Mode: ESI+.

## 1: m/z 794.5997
184.071  999, 185.075  163, 794.600  160 = C46H85NO7P+ (precursor), 735.531  128 = C43H76O7P+ (loss of C3H9N), 733.517  89, 606.553  84 = C35H77NO4P+, 734.575  78, 186.075  74, 792.600  66, 494.557  62, 611.529  54, 655.569  52, 653.552  49 = C43H73O4+, 511.559  49, 162.953  47, 165.013  45, 510.556  44 = C34H72NO+, 146.980  41, 605.551  41, 736.538  40, 610.539  39, 711.404  35, 734.490  35, 220.789  34, 341.314  34, 791.629  34, 181.188  33, 195.002  33, 205.110  33, 184.114  32, 791.567  31, 124.997  30, 149.131  30, 697.496  30, 171.097  29, 410.300  29
Result: The ion is C46H85NO7P+. Class: Glycerophospholipids. Elutes at 9.7 min.

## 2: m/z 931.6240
466.315  999 = C26H44NO6+, 430.295  956 = C26H40NO4+, 467.318  678 = C23H47O9+, 412.286  653, 448.303  617 = C26H42NO5+, 431.297  359, 413.283  251, 449.306  190, 468.316  156 = C22H46NO9+, 450.310  151, 430.078  126, 466.368  126 = C31H48NO2+, 432.302  123, 413.043  118, 820.692  108, 469.316  93 = C26H45O7+, 482.080  93, 355.263  91 = C24H35O2+, 588.954  91, 813.787  91, 338.263  88, 372.078  88, 569.240  85, 337.253  81 = C24H33O+, 374.279  80, 630.200  76, 399.234  73, 419.182  73, 626.214  73, 704.258  73, 733.141  73, 761.140  73, 375.287  71 = C24H39O3+, 318.203  68 = C19H28NO3+, 414.292  68, 448.232  68 = C24H34NO7+
Result: The ion is C52H87N2O12+. Class: Steroids and steroid derivatives. Elutes at 5.5 min.

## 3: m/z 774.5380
184.072  999, 774.542  168 = C45H77NO7P+ (precursor), 164.008  134, 124.087  113, 119.083  76, 633.577  76, 632.569  75, 145.998  72 = C4H5NO3P+, 185.075  69, 195.005  68 = C5H8O6P+, 162.955  63, 631.560  62, 634.573  61, 387.285  59 = C25H39O3+, 731.488  58, 184.118  54, 125.132  51 = C9H17+, 120.966  49, 630.552  47, 261.205  46 = C14H29O4+, 714.468  46, 144.078  46, 603.535  44, 385.281  43, 771.662  43, 49.933  42, 151.108  42, 177.109  42, 517.386  42, 651.532  41 = C43H71O4+, 605.524  40, 214.222  40, 375.326  40, 203.177  39, 297.073  39, 494.582  39
Result: Tentative composition C45H77NO7P+. Class: Glycerophospholipids. Elutes at 10.1 min.

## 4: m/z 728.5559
184.072  999, 337.270  104 = C21H37O3+, 339.289  103 = C21H39O3+, 392.289  63 = C20H43NO4P+, 185.071  58, 313.269  43, 164.005  38, 591.537  38, 163.146  35, 337.169  30, 589.552  27, 590.558  27, 197.229  27, 390.273  26, 340.292  26, 587.580  25, 164.103  25, 478.330  23, 545.429  23, 165.110  22, 445.291  22, 264.231  22, 364.248  22, 341.300  21, 120.961  21, 135.113  21, 495.564  21, 545.485  21, 124.994  20, 308.296  20, 364.286  20, 366.303  20, 503.241  20
Result: Tentative composition C41H79NO7P+. Class: Glycerophospholipids. Elutes at 8.5 min.

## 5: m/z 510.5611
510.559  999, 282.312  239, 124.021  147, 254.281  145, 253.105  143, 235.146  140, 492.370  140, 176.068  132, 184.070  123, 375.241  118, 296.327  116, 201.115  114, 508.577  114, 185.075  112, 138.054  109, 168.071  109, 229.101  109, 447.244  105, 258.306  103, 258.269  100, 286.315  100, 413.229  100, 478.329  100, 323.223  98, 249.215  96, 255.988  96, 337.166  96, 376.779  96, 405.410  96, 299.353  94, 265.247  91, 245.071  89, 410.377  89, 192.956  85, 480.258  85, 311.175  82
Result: No confident match or formula. Elutes at 8.1 min.

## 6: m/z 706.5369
184.071  999, 437.189  254, 185.080  234 = C9H13O4+, 293.207  111, 247.210  109, 324.833  107, 521.101  106, 552.981  102, 683.132  98, 667.192  96, 150.979  93 = C3H4O5P+, 237.156  93, 478.321  93, 333.021  91, 563.120  91, 549.485  89 = C35H65O4+, 605.549  89, 660.851  89, 102.058  87, 144.067  87, 426.035  87, 439.217  87, 133.082  85, 132.100  82, 362.781  82, 374.929  82, 407.181  82, 258.175  80, 492.793  80, 553.963  80, 606.547  78 = C38H72NO4+ (loss of H5O4P), 368.819  76, 574.855  74, 583.231  74, 637.030  72, 455.140  69
Result: Lipid: PC 30:0 (C38H76NO8P, [M+H]+). Elutes at 6.6 min.

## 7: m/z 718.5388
184.072  999, 577.518  535 = C37H69O4+, 578.521  217, 185.076  71, 239.239  64, 579.533  53 = C37H71O4+, 308.297  52, 282.278  49 = C18H36NO+, 339.286  48 = C21H39O3+, 265.256  37, 109.100  35, 340.296  29, 167.183  28, 186.079  27, 83.907  26, 195.013  24, 221.226  23, 121.098  22, 369.185  22, 575.513  22, 438.063  21
Result: The ion is C39H77NO8P+. Class: Glycerophospholipids. Elutes at 8.3 min.

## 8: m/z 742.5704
184.072  999, 603.529  360 = C39H71O4+, 605.550  190 = C39H73O4+, 604.536  140 = C35H75NO4P+, 164.007  118, 742.568  70 = C42H81NO7P+ (precursor), 138.051  47, 559.498  43, 216.103  38, 465.294  38, 357.218  37, 740.523  37, 293.054  34, 420.278  34, 135.120  33, 431.345  32, 483.338  32, 121.103  31, 267.260  31, 204.084  30, 120.969  30, 319.261  30, 104.103  29, 561.479  29, 684.507  29, 603.666  29, 385.242  28, 544.900  28, 579.546  28, 104.117  28, 683.523  28, 224.199  27, 186.077  27, 221.070  27, 446.866  27, 538.589  27
Result: ether phosphatidylcholine; PC O-34:3; C42H80NO7P; [M+H]+. Elutes at 8.6 min.

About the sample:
MS platform: maXis
Run type: blank
Project: WinCF pH Experiment Dec 2015
MassIVE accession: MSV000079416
